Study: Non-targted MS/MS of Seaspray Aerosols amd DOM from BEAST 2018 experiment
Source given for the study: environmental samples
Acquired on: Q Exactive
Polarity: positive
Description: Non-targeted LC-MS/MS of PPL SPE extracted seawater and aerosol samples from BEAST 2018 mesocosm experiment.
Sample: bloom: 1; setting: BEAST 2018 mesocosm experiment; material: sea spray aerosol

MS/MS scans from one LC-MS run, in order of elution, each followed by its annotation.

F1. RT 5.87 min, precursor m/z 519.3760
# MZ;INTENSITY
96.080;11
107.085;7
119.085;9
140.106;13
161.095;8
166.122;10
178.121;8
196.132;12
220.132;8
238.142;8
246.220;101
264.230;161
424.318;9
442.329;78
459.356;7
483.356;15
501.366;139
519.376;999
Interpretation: Composition C30H51N2O5+; not identified further.
Fragment ions: 96.080: C6H10N+ | 107.085: C8H11+ | 119.085: C9H11+ | 140.106: C8H14NO+ | 161.095: C11H13O+ | 166.122: C10H16NO+ | 178.121: C11H16NO+ | 196.132: C11H18NO2+ | 220.132: C13H18NO2+ | 238.142: C13H20NO3+ | 246.220: C17H28N+ | 264.230: C17H30NO+ | 424.318: C28H42NO2+ loss of C2H9NO3 | 442.329: C28H44NO3+ loss of C2H7NO2 | 459.356: C28H47N2O3+ loss of C2H4O2 | 483.356: C30H47N2O3+ loss of 2 H2O | 501.366: C30H49N2O4+ loss of H2O | 519.376: C30H51N2O5+ (precursor)

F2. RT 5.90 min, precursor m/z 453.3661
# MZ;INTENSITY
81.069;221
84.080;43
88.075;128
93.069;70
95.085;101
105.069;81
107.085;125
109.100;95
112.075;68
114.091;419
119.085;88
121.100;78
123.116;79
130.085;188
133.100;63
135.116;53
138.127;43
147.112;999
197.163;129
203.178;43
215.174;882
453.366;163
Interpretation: Composition C26H49N2O4+; not identified further.
Fragment ions: 81.069: C6H9+ | 84.080: C5H10N+ | 88.075: C4H10NO+ | 93.069: C7H9+ | 95.085: C7H11+ | 105.069: C8H9+ | 107.085: C8H11+ | 109.100: C8H13+ | 112.075: C6H10NO+ | 114.091: C6H12NO+ | 119.085: C9H11+ | 121.100: C9H13+ | 123.116: C9H15+ | 130.085: C6H12NO2+ | 133.100: C10H13+ | 135.116: C10H15+ | 138.127: C9H16N+ | 147.112: C6H15N2O2+ | 197.163: C11H21N2O+ | 203.178: C15H23+ | 215.174: C11H23N2O2+ | 453.366: C26H49N2O4+ (precursor)

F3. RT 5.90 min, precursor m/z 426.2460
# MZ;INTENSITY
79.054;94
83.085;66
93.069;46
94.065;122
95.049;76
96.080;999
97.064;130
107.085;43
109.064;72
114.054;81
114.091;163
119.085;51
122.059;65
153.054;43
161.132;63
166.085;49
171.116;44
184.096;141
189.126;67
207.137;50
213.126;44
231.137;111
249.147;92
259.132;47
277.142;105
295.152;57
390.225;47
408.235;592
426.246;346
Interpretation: Composition C22H36NO7+; not identified further.
Fragment ions: 79.054: C6H7+ | 83.085: C6H11+ | 93.069: C7H9+ | 94.065: C6H8N+ | 95.049: C6H7O+ | 96.080: C6H10N+ | 97.064: C6H9O+ | 107.085: C8H11+ | 109.064: C7H9O+ | 114.054: C5H8NO2+ | 114.091: C6H12NO+ | 119.085: C9H11+ | 122.059: C7H8NO+ | 153.054: C8H9O3+ | 161.132: C12H17+ | 166.085: C9H12NO2+ | 171.116: C13H15+ | 184.096: C9H14NO3+ | 189.126: C13H17O+ | 207.137: C13H19O2+ | 213.126: C15H17O+ | 231.137: C15H19O2+ | 249.147: C15H21O3+ | 277.142: C16H21O4+ | 295.152: C16H23O5+ | 390.225: C22H32NO5+ loss of 2 H2O | 408.235: C22H34NO6+ loss of H2O | 426.246: C22H36NO7+ (precursor)
